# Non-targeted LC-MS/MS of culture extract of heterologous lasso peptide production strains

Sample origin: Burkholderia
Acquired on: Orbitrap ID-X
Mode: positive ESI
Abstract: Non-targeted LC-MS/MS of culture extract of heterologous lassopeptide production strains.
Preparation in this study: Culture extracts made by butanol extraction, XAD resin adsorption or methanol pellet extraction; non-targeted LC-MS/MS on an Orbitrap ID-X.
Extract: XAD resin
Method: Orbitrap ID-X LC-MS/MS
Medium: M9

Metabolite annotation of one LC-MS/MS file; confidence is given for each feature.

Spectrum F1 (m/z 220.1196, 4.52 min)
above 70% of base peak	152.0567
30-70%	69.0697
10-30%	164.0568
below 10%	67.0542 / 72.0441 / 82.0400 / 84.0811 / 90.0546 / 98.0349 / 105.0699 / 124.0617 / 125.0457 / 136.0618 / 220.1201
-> The ion is C10H14N5O+.
Annotated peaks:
- 69.0697 C5H9+ (loss of C5H5N5O)
- 152.0567 C5H6N5O+ (loss of C5H8)
- 164.0568 C6H6N5O+ (loss of C4H8)
- 220.1201 precursor

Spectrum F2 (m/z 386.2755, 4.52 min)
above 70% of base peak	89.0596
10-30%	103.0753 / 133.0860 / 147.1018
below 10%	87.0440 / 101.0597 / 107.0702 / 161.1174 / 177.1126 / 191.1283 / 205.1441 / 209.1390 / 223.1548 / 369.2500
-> Likely formula C17H36O8 ([M+NH4]+, ion C17H40NO8+). Class: Organooxygen compounds.
Annotated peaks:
- 87.0440 C4H7O2+
- 89.0596 C4H9O2+
- 101.0597 C5H9O2+
- 103.0753 C5H11O2+
- 147.1018 C7H15O3+

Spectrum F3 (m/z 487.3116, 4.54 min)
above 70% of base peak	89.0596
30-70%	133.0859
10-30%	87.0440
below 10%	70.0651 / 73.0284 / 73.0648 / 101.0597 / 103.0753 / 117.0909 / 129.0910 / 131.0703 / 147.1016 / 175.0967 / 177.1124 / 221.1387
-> The ion is C22H47O11+. Class: Organooxygen compounds.
Annotated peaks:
- 87.0440 C4H7O2+
- 89.0596 C4H9O2+

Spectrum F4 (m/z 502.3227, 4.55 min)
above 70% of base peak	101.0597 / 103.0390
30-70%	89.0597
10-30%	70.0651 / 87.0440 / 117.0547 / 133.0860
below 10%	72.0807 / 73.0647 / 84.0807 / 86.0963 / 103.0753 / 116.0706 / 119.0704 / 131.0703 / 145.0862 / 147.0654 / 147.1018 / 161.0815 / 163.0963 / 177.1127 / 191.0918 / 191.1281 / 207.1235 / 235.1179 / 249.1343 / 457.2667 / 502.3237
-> Likely formula C22H44O11 ([M+NH4]+, ion C22H48NO11+). Class: Carboxylic acids and derivatives.
Possible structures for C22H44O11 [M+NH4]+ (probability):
- COC(=O)COCCOCCOCCOCCOCCOCCOCCOCCOC(C)C, p=0.17
- CC(C)(C)OC(=O)COCCOCCOCCOCCOCCOCCOCCOCCO, p=0.10
- something else, p=0.73
Annotated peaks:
- 87.0440 C4H7O2+
- 89.0597 C4H9O2+
- 101.0597 C5H9O2+
- 103.0390 C4H7O3+
- 103.0753 C5H11O2+
- 117.0547 C5H9O3+
- 145.0862 C7H13O3+
- 147.0654 C6H11O4+
- 147.1018 C7H15O3+
- 502.3237 precursor

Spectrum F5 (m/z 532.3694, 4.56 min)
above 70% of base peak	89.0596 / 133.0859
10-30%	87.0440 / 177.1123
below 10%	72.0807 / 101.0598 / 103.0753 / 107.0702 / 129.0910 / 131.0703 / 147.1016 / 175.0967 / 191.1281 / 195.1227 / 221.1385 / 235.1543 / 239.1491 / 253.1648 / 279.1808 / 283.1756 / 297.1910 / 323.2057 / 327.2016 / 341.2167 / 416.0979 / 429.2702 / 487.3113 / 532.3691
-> Likely formula C24H50O11 ([M+NH4]+, ion C24H54NO11+). Class: Organooxygen compounds.
Possible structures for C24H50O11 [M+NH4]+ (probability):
- CC(CO)OCC(C)OCC(C)OCC(C)OCCOCCOCCOCCOCCOCCO (in silico), p=0.08
- CCCCOCCOCCOCCOCCOCCOCCOCCOCCOCCOCCO, p=0.08
- CCC(C)OCCOCCOCCOCCOCCOCCOCCOCCOCCOCCO, p=0.04
- something else, p=0.80
Annotated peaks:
- 87.0440 C4H7O2+
- 89.0596 C4H9O2+
- 147.1016 C7H15O3+
- 487.3113 C22H47O11+ (loss of C2H7N)
- 532.3691 precursor

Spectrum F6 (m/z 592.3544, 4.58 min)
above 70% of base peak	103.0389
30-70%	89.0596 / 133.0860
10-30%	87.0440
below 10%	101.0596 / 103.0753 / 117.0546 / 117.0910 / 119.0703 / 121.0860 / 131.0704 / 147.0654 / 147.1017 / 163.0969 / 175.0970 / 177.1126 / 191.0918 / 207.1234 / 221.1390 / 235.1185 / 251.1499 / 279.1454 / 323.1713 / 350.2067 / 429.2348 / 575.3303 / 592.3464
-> Likely formula C25H50O14 ([M+NH4]+, ion C25H54NO14+). Class: Carboxylic acids and derivatives.
Possible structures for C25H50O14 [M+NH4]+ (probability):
- COC(=O)COCCOCCOCCOCCOCCOCCOCCOCCOCCOCCOCCO, p=0.18
- something else, p=0.82
Annotated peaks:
- 87.0440 C4H7O2+
- 89.0596 C4H9O2+
- 103.0389 C4H7O3+
- 131.0704 C6H11O3+
- 147.0654 C6H11O4+
- 235.1185 C10H19O6+

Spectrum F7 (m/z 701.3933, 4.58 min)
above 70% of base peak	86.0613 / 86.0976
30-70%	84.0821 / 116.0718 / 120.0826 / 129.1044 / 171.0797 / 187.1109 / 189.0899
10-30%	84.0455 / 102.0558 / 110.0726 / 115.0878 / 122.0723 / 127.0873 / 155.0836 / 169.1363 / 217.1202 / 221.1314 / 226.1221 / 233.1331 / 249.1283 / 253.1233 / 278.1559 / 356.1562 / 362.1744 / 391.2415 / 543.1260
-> No confident match or formula.

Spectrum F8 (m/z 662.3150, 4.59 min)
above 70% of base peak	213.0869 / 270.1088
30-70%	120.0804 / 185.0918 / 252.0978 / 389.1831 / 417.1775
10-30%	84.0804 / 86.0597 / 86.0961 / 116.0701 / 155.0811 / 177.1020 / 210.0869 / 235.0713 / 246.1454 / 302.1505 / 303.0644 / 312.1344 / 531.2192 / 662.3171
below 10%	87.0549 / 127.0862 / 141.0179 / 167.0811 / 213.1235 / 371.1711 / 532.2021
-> Likely formula C30H43N7O10 ([M+H]+, ion C30H44N7O10+). Class: Polypeptides.
Annotated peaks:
- 84.0804 C5H10N+
- 86.0597 C4H8NO+
- 86.0961 C5H12N+
- 87.0549 C3H7N2O+
- 116.0701 C5H10NO2+
- 120.0804 C8H10N+
- 127.0862 C6H11N2O+
- 141.0179 C6H5O4+
- 155.0811 C7H11N2O2+
- 167.0811 C8H11N2O2+
- 185.0918 C8H13N2O3+
- 210.0869 C9H12N3O3+
- 213.0869 C9H13N2O4+
- 213.1235 C10H17N2O3+
- 235.0713 C11H11N2O4+
- 252.0978 C11H14N3O4+
- 270.1088 C11H16N3O5+
- 302.1505 C16H20N3O3+
- 303.0644 C19H11O4+
- 312.1344 C17H18N3O3+
- 417.1775 C20H25N4O6+
- 531.2192 C24H31N6O8+ (loss of C6H13NO2)
- 532.2021 C24H30N5O9+ (loss of C6H14N2O)
- 662.3171 precursor

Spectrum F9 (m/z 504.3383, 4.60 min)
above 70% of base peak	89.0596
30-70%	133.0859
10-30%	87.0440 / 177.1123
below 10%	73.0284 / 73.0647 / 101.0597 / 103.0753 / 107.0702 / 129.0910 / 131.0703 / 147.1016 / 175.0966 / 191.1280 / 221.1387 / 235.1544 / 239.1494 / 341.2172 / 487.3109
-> Likely formula C22H46O11 ([M+NH4]+, ion C22H50NO11+). Class: Organooxygen compounds.
Possible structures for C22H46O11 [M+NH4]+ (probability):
- CCOCCOCCOCCOCCOCCOCCOCCOCCOCCOCCO, p=0.61
- OCCOCCOCCOCCOCCCCOCCOCCOCCOCCOCCO, p=0.03
- something else, p=0.36
Annotated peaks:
- 87.0440 C4H7O2+
- 89.0596 C4H9O2+
- 131.0703 C6H11O3+
- 147.1016 C7H15O3+

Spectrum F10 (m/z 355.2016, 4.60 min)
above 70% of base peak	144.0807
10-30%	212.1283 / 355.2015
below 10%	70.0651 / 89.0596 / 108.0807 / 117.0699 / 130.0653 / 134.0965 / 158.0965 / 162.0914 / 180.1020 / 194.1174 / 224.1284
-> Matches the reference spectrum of Yohimbine. Formula C21H26N2O3, ion [M+H]+, structure COC(=O)C1C(O)CCC2CN3CCc4c([nH]c5ccccc45)C3CC21. Belongs to Alkaloids and derivatives > Yohimbine alkaloids.
Annotated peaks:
- 117.0699 C9H9+
- 130.0653 C9H8N+ indolylmethyl (quinolinium)
- 134.0965 C9H12N+
- 144.0807 C10H10N+
- 158.0965 C11H12N+ (loss of C10H15NO3)
- 162.0914 C10H12NO+ (loss of C11H15NO2)
- 180.1020 C10H14NO2+ (loss of C11H13NO)
- 194.1174 C11H16NO2+ (loss of C10H11NO)
- 212.1283 C11H18NO3+ (loss of C10H9N)
- 224.1284 C12H18NO3+ (loss of C9H9N)
- 355.2015 precursor

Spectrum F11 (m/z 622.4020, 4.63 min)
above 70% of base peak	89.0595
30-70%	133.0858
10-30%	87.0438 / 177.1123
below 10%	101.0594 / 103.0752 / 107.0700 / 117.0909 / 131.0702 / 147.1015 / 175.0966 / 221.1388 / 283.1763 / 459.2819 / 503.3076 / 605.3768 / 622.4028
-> Likely formula C27H56O14 ([M+NH4]+, ion C27H60NO14+). Class: Organooxygen compounds.
Possible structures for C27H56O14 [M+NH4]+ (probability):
- COCCOCCOCCOCCOCCOCCOCCOCCOCCOCCOCCOCCOCCO, p=0.30
- CC(O)COCCOCCOCCOCCOCCOCCOCCOCCOCCOCCOCCOCCO (in silico), p=0.04
- something else, p=0.66
Annotated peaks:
- 87.0438 C4H7O2+
- 89.0595 C4H9O2+
- 131.0702 C6H11O3+
- 622.4028 precursor

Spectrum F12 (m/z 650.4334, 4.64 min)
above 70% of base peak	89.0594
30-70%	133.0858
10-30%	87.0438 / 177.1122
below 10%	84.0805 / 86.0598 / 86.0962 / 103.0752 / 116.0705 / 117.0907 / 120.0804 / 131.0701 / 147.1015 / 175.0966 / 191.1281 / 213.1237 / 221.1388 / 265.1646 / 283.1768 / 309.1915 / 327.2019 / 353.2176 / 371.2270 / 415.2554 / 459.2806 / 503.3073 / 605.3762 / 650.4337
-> Likely formula C29H60O14 ([M+NH4]+, ion C29H64NO14+). Class: Organooxygen compounds.
Annotated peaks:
- 87.0438 C4H7O2+
- 89.0594 C4H9O2+
- 131.0701 C6H11O3+
- 175.0966 C8H15O4+
- 650.4337 precursor
